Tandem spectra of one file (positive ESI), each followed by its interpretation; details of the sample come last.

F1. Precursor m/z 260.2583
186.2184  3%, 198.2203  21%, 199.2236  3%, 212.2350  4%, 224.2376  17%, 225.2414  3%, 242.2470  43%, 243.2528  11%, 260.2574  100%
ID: C15H34NO2+; most likely C15H33NO2 as [M+H]+. No structure assigned. Retention 6.0 min.
Peak assignments: 198.2203 = C13H28N+; 212.2350 = C14H30N+; 224.2376 = C15H30N+; 242.2470 = C15H32NO+; 260.2574 = precursor
Possible structures for C15H33NO2 [M+H]+ (probability): 2-(dodecylamino)propane-1,1-diol, CCCCCCCCCCCCNC(C)C(O)O 0.21; 1-(3-hydroxypropylamino)dodecan-2-ol, CCCCCCCCCCC(O)CNCCCO 0.03; 1-[2-hydroxyethyl(methyl)amino]dodecan-2-ol, CCCCCCCCCCC(O)CN(C)CCO 0.03; none of these 0.73

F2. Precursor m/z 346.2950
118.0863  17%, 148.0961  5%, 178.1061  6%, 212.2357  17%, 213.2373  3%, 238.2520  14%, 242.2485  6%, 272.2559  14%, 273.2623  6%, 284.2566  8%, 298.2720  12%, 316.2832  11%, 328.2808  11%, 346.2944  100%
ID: Ion formula probably C19H40NO4+. Retention 6.3 min.
Peak assignments: 118.0863 = C5H12NO2+; 148.0961 = C6H14NO3+; 178.1061 = C7H16NO4+; 212.2357 = C14H30N+; 238.2520 = C16H32N+; 242.2485 = C15H32NO+; 272.2559 = C16H34NO2+; 284.2566 = C17H34NO2+; 298.2720 = C18H36NO2+; 316.2832 = C18H38NO3+; 328.2808 = C19H38NO3+; 346.2944 = precursor

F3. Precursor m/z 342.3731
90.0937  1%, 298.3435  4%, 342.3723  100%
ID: The ion is C22H48NO+. Retention 8.6 min.
Peak assignments: 298.3435 = C20H44N+; 342.3723 = precursor
Possible structures for C22H48NO [M]+ (probability): 2-hydroxyethyl-dimethyl-octadecylazanium, CCCCCCCCCCCCCCCCCC[N+](C)(C)CCO 0.22; 1-hydroxyethyl-dimethyl-octadecylazanium, CCCCCCCCCCCCCCCCCC[N+](C)(C)C(C)O 0.05; none of these 0.73

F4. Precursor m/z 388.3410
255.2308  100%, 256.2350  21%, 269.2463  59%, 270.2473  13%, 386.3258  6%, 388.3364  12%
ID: The ion is C22H46NO4+. Retention 7.7 min.
Peak assignments: 255.2308 = C16H31O2+; 269.2463 = C17H33O2+

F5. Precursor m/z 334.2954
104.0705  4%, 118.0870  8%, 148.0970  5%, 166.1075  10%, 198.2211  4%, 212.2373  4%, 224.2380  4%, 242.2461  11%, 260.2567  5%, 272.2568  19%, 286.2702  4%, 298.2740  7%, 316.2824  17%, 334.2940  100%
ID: Ion formula probably C18H40NO4+. Retention 5.8 min.
Peak assignments: 104.0705 = C4H10NO2+; 118.0870 = C5H12NO2+; 148.0970 = C6H14NO3+; 166.1075 = C6H16NO4+; 198.2211 = C13H28N+; 212.2373 = C14H30N+; 224.2380 = C15H30N+; 242.2461 = C15H32NO+; 260.2567 = C15H34NO2+; 272.2568 = C16H34NO2+; 298.2740 = C18H36NO2+; 316.2824 = C18H38NO3+; 334.2940 = precursor
Possible structures for C18H39NO4 [M+H]+ (probability): 3-[2,3-dihydroxypropyl(dodecyl)amino]propane-1,2-diol, CCCCCCCCCCCCN(CC(O)CO)CC(O)CO 0.13; none of these 0.87

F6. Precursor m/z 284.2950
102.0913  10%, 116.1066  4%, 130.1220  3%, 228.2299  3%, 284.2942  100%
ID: C18H38NO+; most likely C18H37NO as [M+H]+. No structure assigned. Retention 10.2 min.
Peak assignments: 102.0913 = C5H12NO+; 116.1066 = C6H14NO+; 130.1220 = C7H16NO+; 228.2299 = C14H30NO+; 284.2942 = precursor
Possible structures for C18H37NO [M+H]+ (probability): N-tridecylpentanamide, CCCCCCCCCCCCCNC(=O)CCCC 0.26; N-butyltetradecanamide, CCCCCCCCCCCCCC(=O)NCCCC 0.13; none of these 0.61

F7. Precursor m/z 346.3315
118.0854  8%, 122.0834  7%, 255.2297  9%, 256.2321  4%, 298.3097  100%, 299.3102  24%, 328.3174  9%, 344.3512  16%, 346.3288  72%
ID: The ion is C20H44NO3+. Class: Organonitrogen compounds. Retention 7.7 min.
Peak assignments: 118.0854 = C5H12NO2+; 298.3097 = C19H40NO+; 328.3174 = C20H42NO2+; 346.3288 = precursor
Possible structures for C20H44NO3 [M]+ (probability): CCCCCCCCCCCCCCCC[N+](O)(CCO)CCO (in silico) 0.18; none of these 0.82

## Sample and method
Source given for the study: Homo sapiens
MS platform: maXis
Sample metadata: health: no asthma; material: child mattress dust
Dataset: Mattress Dust
Repository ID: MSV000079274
